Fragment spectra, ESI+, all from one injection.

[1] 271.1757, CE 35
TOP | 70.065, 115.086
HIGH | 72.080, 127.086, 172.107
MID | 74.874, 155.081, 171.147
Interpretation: C12H23N4O3+; most likely C12H22N4O3 as [M+H]+. No structure assigned. Class: Polypeptides. Elutes at 8.7 min.
Candidates for C12H22N4O3 [M+H]+, with the chance of each: CC(C)C(N)C(=O)NCC(=O)N1CCCC1C(N)=O (in silico), p=0.21; not listed, p=0.79
Annotated peaks: 172.107: C7H14N3O2+; 171.147: C9H19N2O+; 155.081: C7H11N2O2+; 127.086: C6H11N2O+; 115.086: C5H11N2O+; 72.080: C4H10N+; 70.065: C4H8N+

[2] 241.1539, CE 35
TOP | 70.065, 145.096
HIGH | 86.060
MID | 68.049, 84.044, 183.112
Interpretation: C12H21N2O3+; most likely C12H20N2O3 as [M+H]+. No structure assigned. Elutes at 8.8 min.
Annotated peaks: 183.112: C9H15N2O2+; 145.096: C6H13N2O2+; 86.060: C4H8NO+; 84.044: C4H6NO+; 70.065: C4H8N+; 68.049: C4H6N+

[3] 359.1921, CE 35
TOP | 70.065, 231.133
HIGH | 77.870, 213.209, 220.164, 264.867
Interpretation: No annotation. Elutes at 8.6 min.

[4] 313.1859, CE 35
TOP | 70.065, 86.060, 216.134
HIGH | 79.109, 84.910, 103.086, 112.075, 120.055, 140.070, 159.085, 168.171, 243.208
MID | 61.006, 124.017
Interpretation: C14H25N4O4+; most likely C14H24N4O4 as [M+H]+. No structure assigned. Class: Carboxylic acids and derivatives. Elutes at 8.8 min.
Annotated peaks: 216.134: C9H18N3O3+; 140.070: C7H10NO2+; 120.055: C6H6N3+; 112.075: C6H10NO+; 103.086: C4H11N2O+; 86.060: C4H8NO+; 70.065: C4H8N+

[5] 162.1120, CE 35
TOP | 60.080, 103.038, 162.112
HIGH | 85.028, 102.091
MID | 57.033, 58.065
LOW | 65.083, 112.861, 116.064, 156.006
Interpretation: The ion is C7H16NO3+. Elutes at 8.9 min.
Annotated peaks: 162.112: C7H16NO3+ precursor; 103.038: C4H7O3+; 102.091: C5H12NO+; 85.028: C4H5O2+; 60.080: C3H10N+; 58.065: C3H8N+; 57.033: C3H5O+

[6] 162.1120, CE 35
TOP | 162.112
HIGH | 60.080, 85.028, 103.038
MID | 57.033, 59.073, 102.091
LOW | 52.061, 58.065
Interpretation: The ion is C7H16NO3+. Class: Organonitrogen compounds. Elutes at 8.6 min.
Annotated peaks: 162.112: C7H16NO3+ precursor; 103.038: C4H7O3+; 102.091: C5H12NO+; 85.028: C4H5O2+; 60.080: C3H10N+; 58.065: C3H8N+; 57.033: C3H5O+

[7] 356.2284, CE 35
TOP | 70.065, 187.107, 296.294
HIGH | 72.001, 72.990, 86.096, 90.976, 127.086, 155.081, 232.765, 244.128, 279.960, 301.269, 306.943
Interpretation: The ion is C16H30N5O4+. This ion alone may not settle the call. Elutes at 8.7 min.
Annotated peaks: 244.128: C10H18N3O4+; 187.107: C8H15N2O3+; 155.081: C7H11N2O2+; 127.086: C6H11N2O+; 86.096: C5H12N+; 70.065: C4H8N+

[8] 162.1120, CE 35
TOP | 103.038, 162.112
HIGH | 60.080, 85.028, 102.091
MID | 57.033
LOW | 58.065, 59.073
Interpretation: The ion is C7H16NO3+. Class: Organonitrogen compounds. Elutes at 8.8 min.
Annotated peaks: 162.112: C7H16NO3+ precursor; 103.038: C4H7O3+; 102.091: C5H12NO+; 85.028: C4H5O2+; 60.080: C3H10N+; 58.065: C3H8N+; 57.033: C3H5O+

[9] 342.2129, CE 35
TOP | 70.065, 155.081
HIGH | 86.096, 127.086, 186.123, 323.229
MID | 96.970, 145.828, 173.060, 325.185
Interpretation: C15H28N5O4+; most likely C15H27N5O4 as [M+H]+. No structure assigned. Class: Polypeptides. Elutes at 8.6 min.
Annotated peaks: 325.185: C15H25N4O4+; 186.123: C8H16N3O2+; 155.081: C7H11N2O2+; 127.086: C6H11N2O+; 86.096: C5H12N+; 70.065: C4H8N+

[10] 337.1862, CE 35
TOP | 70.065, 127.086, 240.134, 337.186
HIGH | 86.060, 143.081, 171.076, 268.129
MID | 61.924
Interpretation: C16H25N4O4+; most likely C16H24N4O4 as [M+H]+. No structure assigned. Class: Carboxylic acids and derivatives. Elutes at 8.5 min.
Annotated peaks: 337.186: C16H25N4O4+ precursor; 268.129: C12H18N3O4+; 240.134: C11H18N3O3+; 171.076: C7H11N2O3+; 143.081: C6H11N2O2+; 127.086: C6H11N2O+; 86.060: C4H8NO+; 70.065: C4H8N+

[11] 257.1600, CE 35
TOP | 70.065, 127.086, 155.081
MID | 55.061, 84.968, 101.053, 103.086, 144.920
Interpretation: C11H21N4O3+; most likely C11H20N4O3 as [M+H]+. No structure assigned. Elutes at 8.8 min.
Candidates for C11H20N4O3 [M+H]+, with the chance of each: CNC(=O)C(C)NC(=O)C1CCCN1C(=O)CN (in silico), p=0.10; not listed, p=0.90
Annotated peaks: 155.081: C7H11N2O2+; 127.086: C6H11N2O+; 103.086: C4H11N2O+; 70.065: C4H8N+

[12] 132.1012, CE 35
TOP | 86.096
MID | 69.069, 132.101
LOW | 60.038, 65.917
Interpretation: C6H14NO2+; most likely C6H13NO2 as [M+H]+. No structure assigned. Class: Carboxylic acids and derivatives. Elutes at 8.5 min.
Candidates for C6H13NO2 [M+H]+, with the chance of each: Isoleucine, CCC(C)C(N)C(=O)O, p=0.15; Leucine, CC(C)CC(N)C(=O)O, p=0.08; not listed, p=0.77
Annotated peaks: 132.101: C6H14NO2+ precursor; 86.096: C5H12N+; 69.069: C5H9+

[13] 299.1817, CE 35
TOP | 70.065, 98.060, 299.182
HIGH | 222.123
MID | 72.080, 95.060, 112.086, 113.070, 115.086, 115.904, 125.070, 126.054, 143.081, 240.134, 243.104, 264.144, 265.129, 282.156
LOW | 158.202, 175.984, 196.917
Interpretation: C12H23N6O3+; most likely C12H22N6O3 as [M+H]+. No structure assigned. Class: Carboxylic acids and derivatives. Elutes at 8.9 min.
Candidates for C12H22N6O3 [M+H]+, with the chance of each: NC(=O)C(CCCN=C(N)N)NC(=O)CN1CCCC1=O (in silico), p=0.09; NC(=O)C(CCCN=C(N)N)NC(=O)C1CCCN1C=O (in silico), p=0.05; not listed, p=0.86
Annotated peaks: 299.182: C12H23N6O3+ precursor; 264.144: C12H18N5O2+; 240.134: C11H18N3O3+; 222.123: C11H16N3O2+; 143.081: C6H11N2O2+; 126.054: C6H8NO2+; 125.070: C6H9N2O+; 115.086: C5H11N2O+; 113.070: C5H9N2O+; 112.086: C5H10N3+; 98.060: C5H8NO+; 95.060: C5H7N2+; 72.080: C4H10N+; 70.065: C4H8N+

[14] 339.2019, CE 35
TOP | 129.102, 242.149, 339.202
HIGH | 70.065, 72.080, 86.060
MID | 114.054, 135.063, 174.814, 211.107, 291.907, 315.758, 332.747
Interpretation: C16H27N4O4+; most likely C16H26N4O4 as [M+H]+. No structure assigned. Class: Carboxylic acids and derivatives. Elutes at 8.8 min.
Annotated peaks: 339.202: C16H27N4O4+ precursor; 242.149: C11H20N3O3+; 211.107: C10H15N2O3+; 129.102: C6H13N2O+; 114.054: C5H8NO2+; 86.060: C4H8NO+; 72.080: C4H10N+; 70.065: C4H8N+

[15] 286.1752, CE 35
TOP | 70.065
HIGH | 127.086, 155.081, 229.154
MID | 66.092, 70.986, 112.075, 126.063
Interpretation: C13H24N3O4+; most likely C13H23N3O4 as [M+H]+. No structure assigned. Elutes at 8.5 min.
Candidates for C13H23N3O4 [M+H]+, with the chance of each: Gly-Pro-Ile, CCC(C)C(NC(=O)C1CCCN1C(=O)CN)C(=O)O, p=0.15; Gly-Pro-Leu, CC(C)CC(NC(=O)C1CCCN1C(=O)CN)C(=O)O, p=0.10; not listed, p=0.75
Annotated peaks: 229.154: C11H21N2O3+; 155.081: C7H11N2O2+; 127.086: C6H11N2O+; 112.075: C6H10NO+; 70.065: C4H8N+

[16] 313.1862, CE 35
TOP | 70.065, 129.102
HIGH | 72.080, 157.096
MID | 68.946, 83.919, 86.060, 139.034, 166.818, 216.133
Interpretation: C14H25N4O4+; most likely C14H24N4O4 as [M+H]+. No structure assigned. Elutes at 8.6 min.
Annotated peaks: 216.133: C9H18N3O3+; 157.096: C7H13N2O2+; 129.102: C6H13N2O+; 86.060: C4H8NO+; 72.080: C4H10N+; 70.065: C4H8N+

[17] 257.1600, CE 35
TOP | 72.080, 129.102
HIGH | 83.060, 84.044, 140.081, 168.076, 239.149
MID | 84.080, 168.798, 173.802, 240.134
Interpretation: C11H21N4O3+; most likely C11H20N4O3 as [M+H]+. No structure assigned. Class: Carboxylic acids and derivatives. Elutes at 8.9 min.
Candidates for C11H20N4O3 [M+H]+, with the chance of each: NC(=O)CCC(N)C(=O)NCC(=O)N1CCCC1 (in silico), p=0.21; not listed, p=0.79
Annotated peaks: 239.149: C11H19N4O2+; 168.076: C7H10N3O2+; 140.081: C6H10N3O+; 129.102: C6H13N2O+; 84.080: C5H10N+; 84.044: C4H6NO+; 83.060: C4H7N2+; 72.080: C4H10N+

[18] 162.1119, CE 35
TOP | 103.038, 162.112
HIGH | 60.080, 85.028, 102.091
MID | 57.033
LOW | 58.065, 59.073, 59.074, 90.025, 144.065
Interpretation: The ion is C7H16NO3+. Class: Organonitrogen compounds. Elutes at 8.7 min.
Annotated peaks: 162.112: C7H16NO3+ precursor; 103.038: C4H7O3+; 102.091: C5H12NO+; 85.028: C4H5O2+; 60.080: C3H10N+; 58.065: C3H8N+; 57.033: C3H5O+

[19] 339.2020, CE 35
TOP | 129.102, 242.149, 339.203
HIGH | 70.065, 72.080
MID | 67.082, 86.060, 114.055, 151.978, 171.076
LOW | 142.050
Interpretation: C16H27N4O4+; most likely C16H26N4O4 as [M+H]+. No structure assigned. Class: Carboxylic acids and derivatives. Elutes at 8.7 min.
Annotated peaks: 339.203: C16H27N4O4+ precursor; 242.149: C11H20N3O3+; 171.076: C7H11N2O3+; 142.050: C6H8NO3+; 129.102: C6H13N2O+; 114.055: C5H8NO2+; 86.060: C4H8NO+; 72.080: C4H10N+; 70.065: C4H8N+

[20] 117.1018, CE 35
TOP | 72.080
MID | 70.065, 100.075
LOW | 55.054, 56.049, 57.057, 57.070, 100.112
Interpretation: The ion is C5H13N2O+. Elutes at 8.7 min.
Candidates for C5H12N2O [M+H]+, with the chance of each: N-(4-aminobutyl)formamide, NCCCCNC=O (in silico), p=0.13; not listed, p=0.87
Annotated peaks: 100.075: C5H10NO+; 72.080: C4H10N+; 70.065: C4H8N+; 56.049: C3H6N+; 55.054: C4H7+

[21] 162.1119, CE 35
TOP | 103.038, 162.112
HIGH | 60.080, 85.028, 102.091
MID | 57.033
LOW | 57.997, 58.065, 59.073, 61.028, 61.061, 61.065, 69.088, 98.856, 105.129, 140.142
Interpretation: The ion is C7H16NO3+. Elutes at 8.8 min.
Annotated peaks: 162.112: C7H16NO3+ precursor; 103.038: C4H7O3+; 102.091: C5H12NO+; 85.028: C4H5O2+; 60.080: C3H10N+; 58.065: C3H8N+; 57.033: C3H5O+

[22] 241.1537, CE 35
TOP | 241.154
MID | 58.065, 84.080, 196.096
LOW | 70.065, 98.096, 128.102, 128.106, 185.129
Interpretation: The ion is C12H21N2O3+. Class: Carboxylic acids and derivatives. Elutes at 8.8 min.
Candidates, with the chance of each: N,N-dimethyl-prolyl-proline, C[N+]1(C)CCCC1C(=O)N1CCCC1C(=O)O as [M]+, p=0.30; CN(C)CCC=CC(=O)N1CCCC1C(=O)O as [M+H]+ (in silico), p=0.03; not listed, p=0.67
Annotated peaks: 241.154: C12H21N2O3+ precursor; 196.096: C10H14NO3+; 128.106: C7H14NO+; 98.096: C6H12N+; 84.080: C5H10N+; 70.065: C4H8N+; 58.065: C3H8N+

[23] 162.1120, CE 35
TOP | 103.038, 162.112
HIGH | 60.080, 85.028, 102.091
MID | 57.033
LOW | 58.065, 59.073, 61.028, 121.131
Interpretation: The ion is C7H16NO3+. Elutes at 8.8 min.
Annotated peaks: 162.112: C7H16NO3+ precursor; 103.038: C4H7O3+; 102.091: C5H12NO+; 85.028: C4H5O2+; 60.080: C3H10N+; 58.065: C3H8N+; 57.033: C3H5O+

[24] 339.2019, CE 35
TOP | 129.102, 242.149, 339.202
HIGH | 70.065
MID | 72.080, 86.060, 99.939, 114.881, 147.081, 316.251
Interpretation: C16H27N4O4+; most likely C16H26N4O4 as [M+H]+. No structure assigned. Class: Carboxylic acids and derivatives. Elutes at 8.7 min.
Annotated peaks: 339.202: C16H27N4O4+ precursor; 242.149: C11H20N3O3+; 147.081: C10H11O+; 129.102: C6H13N2O+; 86.060: C4H8NO+; 72.080: C4H10N+; 70.065: C4H8N+

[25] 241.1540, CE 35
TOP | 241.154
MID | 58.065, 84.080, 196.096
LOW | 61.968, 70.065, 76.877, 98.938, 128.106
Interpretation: The ion is C12H21N2O3+. Class: Carboxylic acids and derivatives. Elutes at 8.7 min.
Candidates, with the chance of each: N,N-dimethyl-prolyl-proline, C[N+]1(C)CCCC1C(=O)N1CCCC1C(=O)O as [M]+, p=0.30; CN(C)CCC=CC(=O)N1CCCC1C(=O)O as [M+H]+ (in silico), p=0.03; not listed, p=0.67
Annotated peaks: 241.154: C12H21N2O3+ precursor; 196.096: C10H14NO3+; 128.106: C7H14NO+; 84.080: C5H10N+; 70.065: C4H8N+; 58.065: C3H8N+

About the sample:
Organism: Homo sapiens
Acquired on: Obitrap ID-X Tribrid
Method: HILIC, positive ESI, metabolomics
Time: 790 days post-mortem
Material: tibial bone
Clinical group: deceased body donor
Decomposition stage: Skeletonised
Study: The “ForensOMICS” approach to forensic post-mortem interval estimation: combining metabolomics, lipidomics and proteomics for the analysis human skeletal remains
